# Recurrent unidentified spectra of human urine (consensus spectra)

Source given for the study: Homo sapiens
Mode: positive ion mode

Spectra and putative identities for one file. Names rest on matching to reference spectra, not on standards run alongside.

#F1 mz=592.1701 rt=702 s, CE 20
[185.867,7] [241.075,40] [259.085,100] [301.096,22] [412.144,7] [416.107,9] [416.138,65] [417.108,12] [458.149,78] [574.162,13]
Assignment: C23H24F2N9O8+ fits the precursor and fragments; [M+H]+ of C23H23F2N9O8. Structure not assigned.

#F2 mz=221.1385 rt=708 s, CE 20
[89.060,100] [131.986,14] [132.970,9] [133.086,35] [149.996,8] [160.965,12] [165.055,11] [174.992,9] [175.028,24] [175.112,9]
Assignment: Ion C10H21O5+, likely [M+H]+ of C10H20O5; structure open. (p = 0.94).
Structure candidates for C10H20O5 [M+H]+, most likely first: 15-Crown-5, C1COCCOCCOCCOCCO1, p=13%; none of these, p=87%

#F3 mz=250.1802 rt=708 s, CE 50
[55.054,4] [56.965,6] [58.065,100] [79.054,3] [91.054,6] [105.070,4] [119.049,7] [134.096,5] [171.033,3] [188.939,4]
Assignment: Composition C15H24NO2+; not identified further. (p = 0.99).
Structure candidates for C15H23NO2 [M+H]+, most likely first: N,O-Desmethyltramadol, CN(C)CC1CCCCC1(O)c1cccc(O)c1, p=39%; COc1cccc(C2(O)CCCC2CN(C)C)c1, p=3%; none of these, p=58%

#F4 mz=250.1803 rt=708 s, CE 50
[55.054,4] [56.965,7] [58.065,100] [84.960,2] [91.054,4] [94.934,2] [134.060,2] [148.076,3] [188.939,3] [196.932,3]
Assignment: Composition C15H24NO2+; not identified further. (p = 0.99).
Structure candidates for C15H23NO2 [M+H]+, most likely first: N,O-Desmethyltramadol, CN(C)CC1CCCCC1(O)c1cccc(O)c1, p=41%; COc1cccc(C2(O)CCCC2CN(C)C)c1, p=3%; none of these, p=56%

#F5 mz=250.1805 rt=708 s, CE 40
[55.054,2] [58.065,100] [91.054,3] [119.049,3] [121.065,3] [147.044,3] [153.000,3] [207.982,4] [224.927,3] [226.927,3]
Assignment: Ion C15H24NO2+, likely [M+H]+ of C15H23NO2; structure open. (p = 0.93).
Structure candidates for C15H23NO2 [M+H]+, most likely first: N,O-Desmethyltramadol, CN(C)CC1CCCCC1(O)c1cccc(O)c1, p=44%; COc1cccc(C2(O)CCCC2CN(C)C)c1, p=3%; none of these, p=53%

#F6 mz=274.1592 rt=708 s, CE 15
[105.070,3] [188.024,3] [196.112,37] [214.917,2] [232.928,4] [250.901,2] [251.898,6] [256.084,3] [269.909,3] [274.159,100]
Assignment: Ion C20H20N+, likely [M+H]+ of C20H19N; structure open. (p = 0.96).
Structure candidates for C20H19N [M+H]+, most likely first: N-phenyl-2-(1-phenylethyl)aniline, CC(c1ccccc1)c1ccccc1Nc1ccccc1, p=40%; CC(c1ccccc1)c1cccc(-c2ccccc2)c1N (in silico), p=7%; none of these, p=53%

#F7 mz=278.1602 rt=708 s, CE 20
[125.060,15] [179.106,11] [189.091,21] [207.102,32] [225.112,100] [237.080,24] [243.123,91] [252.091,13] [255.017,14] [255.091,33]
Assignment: Ion C12H24NO6+, likely [M+NH4]+ of C12H20O6; structure open. (p = 0.99)

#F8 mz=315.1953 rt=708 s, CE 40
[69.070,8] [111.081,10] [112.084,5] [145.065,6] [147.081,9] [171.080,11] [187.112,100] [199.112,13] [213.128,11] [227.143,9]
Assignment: [M+H]+ of C20H26O3. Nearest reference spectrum 1,4a-dimethyl-9-oxo-7-propan-2-yl-3,4,10,10a-tetrahydro-2H-phenanthrene-1-carboxylic acid, CC(C)c1ccc2c(c1)C(=O)CC1C(C)(C(=O)O)CCCC21C; the fit is partial, so an isomer is as likely. (Prenol lipids)

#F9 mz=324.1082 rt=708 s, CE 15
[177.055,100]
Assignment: Composition C15H18NO7+; not identified further. (p = 0.98)

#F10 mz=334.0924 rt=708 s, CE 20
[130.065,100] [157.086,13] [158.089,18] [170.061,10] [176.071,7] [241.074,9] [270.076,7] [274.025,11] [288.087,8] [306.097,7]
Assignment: Composition C16H16NO7+; not identified further. (p = 0.99).
Structure candidates for C16H17NO8 [M+H-H2O]+, most likely first: Indolylacetylglucuronide, O=C(Cc1c[nH]c2ccccc12)OC1OC(C(=O)O)C(O)C(O)C1O, p=7%; O=C(O)Cc1cn(C2OC(C(=O)O)C(O)C(O)C2O)c2ccccc12 (in silico), p=4%; none of these, p=89%

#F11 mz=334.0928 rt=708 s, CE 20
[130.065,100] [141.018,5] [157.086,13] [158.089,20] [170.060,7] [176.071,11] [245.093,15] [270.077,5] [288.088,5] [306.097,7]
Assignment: Composition C16H16NO7+; not identified further. (p = 0.99).
Structure candidates for C16H17NO8 [M+H-H2O]+, most likely first: Indolylacetylglucuronide, O=C(Cc1c[nH]c2ccccc12)OC1OC(C(=O)O)C(O)C(O)C1O, p=7%; O=C(O)Cc1cn(C2OC(C(=O)O)C(O)C(O)C2O)c2ccccc12 (in silico), p=4%; none of these, p=89%

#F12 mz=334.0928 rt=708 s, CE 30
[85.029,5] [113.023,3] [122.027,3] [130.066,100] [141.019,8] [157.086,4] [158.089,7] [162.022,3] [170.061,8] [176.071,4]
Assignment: Composition C16H16NO7+; not identified further. (p = 0.99).
Structure candidates for C16H17NO8 [M+H-H2O]+, most likely first: Indolylacetylglucuronide, O=C(Cc1c[nH]c2ccccc12)OC1OC(C(=O)O)C(O)C(O)C1O, p=7%; O=C(O)Cc1cn(C2OC(C(=O)O)C(O)C(O)C2O)c2ccccc12 (in silico), p=4%; none of these, p=89%

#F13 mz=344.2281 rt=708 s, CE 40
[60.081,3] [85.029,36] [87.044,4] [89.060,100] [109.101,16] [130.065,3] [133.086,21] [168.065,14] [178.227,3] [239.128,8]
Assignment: [M+NH4]+ of C14H30O8: heptaethylene glycol, OCCOCCOCCOCCOCCOCCOCCO. Class: Organooxygen compounds. (p = 0.92).
Structure candidates for C14H30O8 [M+NH4]+, most likely first: heptaethylene glycol, OCCOCCOCCOCCOCCOCCOCCO, p=92%; none of these, p=8%

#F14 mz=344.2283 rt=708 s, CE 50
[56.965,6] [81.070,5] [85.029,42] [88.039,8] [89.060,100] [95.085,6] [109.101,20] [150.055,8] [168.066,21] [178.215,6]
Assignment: Composition C14H34NO8+; not identified further. Class: Organooxygen compounds. (p = 0.99)

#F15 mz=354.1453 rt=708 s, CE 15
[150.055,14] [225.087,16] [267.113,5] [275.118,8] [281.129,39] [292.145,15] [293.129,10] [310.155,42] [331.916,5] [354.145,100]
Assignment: Ion C19H20N3O4+, likely [M+H]+ of C19H19N3O4; structure open. (p = 0.94).
Structure candidates for C19H19N3O4 [M+H]+, most likely first: Cc1ncc(CO)c(C2NC(C(=O)O)Cc3c2[nH]c2ccccc32)c1O, p=17%; O=C(O)C1=CC(=CC=NC(Cc2c[nH]c3ccccc23)C(=O)O)CCN1, p=4%; none of these, p=79%

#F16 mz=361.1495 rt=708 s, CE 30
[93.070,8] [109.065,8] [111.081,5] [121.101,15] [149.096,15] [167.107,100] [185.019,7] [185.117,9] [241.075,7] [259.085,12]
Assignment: Composition C16H25O9+; not identified further. (p = 0.94)

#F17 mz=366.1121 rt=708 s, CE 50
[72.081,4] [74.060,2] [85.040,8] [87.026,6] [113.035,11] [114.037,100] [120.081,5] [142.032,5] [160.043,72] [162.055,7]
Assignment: Ion C16H20N3O5S+, likely [M+H]+ of C16H19N3O5S; structure open. Class: Peptidomimetics. (p = 0.96).
Structure candidates for C16H19N3O5S [M+H]+, most likely first: amoxicillin diketopiperazine, CC1(C)SC(C2NC(=O)C(c3ccc(O)cc3)NC2=O)NC1C(=O)O, p=18%; none of these, p=82%

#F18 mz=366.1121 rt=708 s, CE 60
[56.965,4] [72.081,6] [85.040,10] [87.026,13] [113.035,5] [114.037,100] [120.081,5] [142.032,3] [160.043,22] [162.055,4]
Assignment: Ion C16H20N3O5S+, likely [M+H]+ of C16H19N3O5S; structure open. Class: Peptidomimetics. (p = 0.91).
Structure candidates for C16H19N3O5S [M+H]+, most likely first: amoxicillin diketopiperazine, CC1(C)SC(C2NC(=O)C(c3ccc(O)cc3)NC2=O)NC1C(=O)O, p=18%; none of these, p=82%

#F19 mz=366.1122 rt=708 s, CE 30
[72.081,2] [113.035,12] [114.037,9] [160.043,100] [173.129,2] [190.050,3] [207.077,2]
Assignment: Ion C16H20N3O5S+, likely [M+H]+ of C16H19N3O5S; structure open. Class: Peptidomimetics. (p = 0.97).
Structure candidates for C16H19N3O5S [M+H]+, most likely first: amoxicillin diketopiperazine, CC1(C)SC(C2NC(=O)C(c3ccc(O)cc3)NC2=O)NC1C(=O)O, p=18%; none of these, p=82%

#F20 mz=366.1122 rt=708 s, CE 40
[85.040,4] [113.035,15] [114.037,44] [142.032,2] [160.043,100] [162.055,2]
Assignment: Ion C16H20N3O5S+, likely [M+H]+ of C16H19N3O5S; structure open. Class: Peptidomimetics. (p = 0.99).
Structure candidates for C16H19N3O5S [M+H]+, most likely first: amoxicillin diketopiperazine, CC1(C)SC(C2NC(=O)C(c3ccc(O)cc3)NC2=O)NC1C(=O)O, p=18%; none of these, p=82%
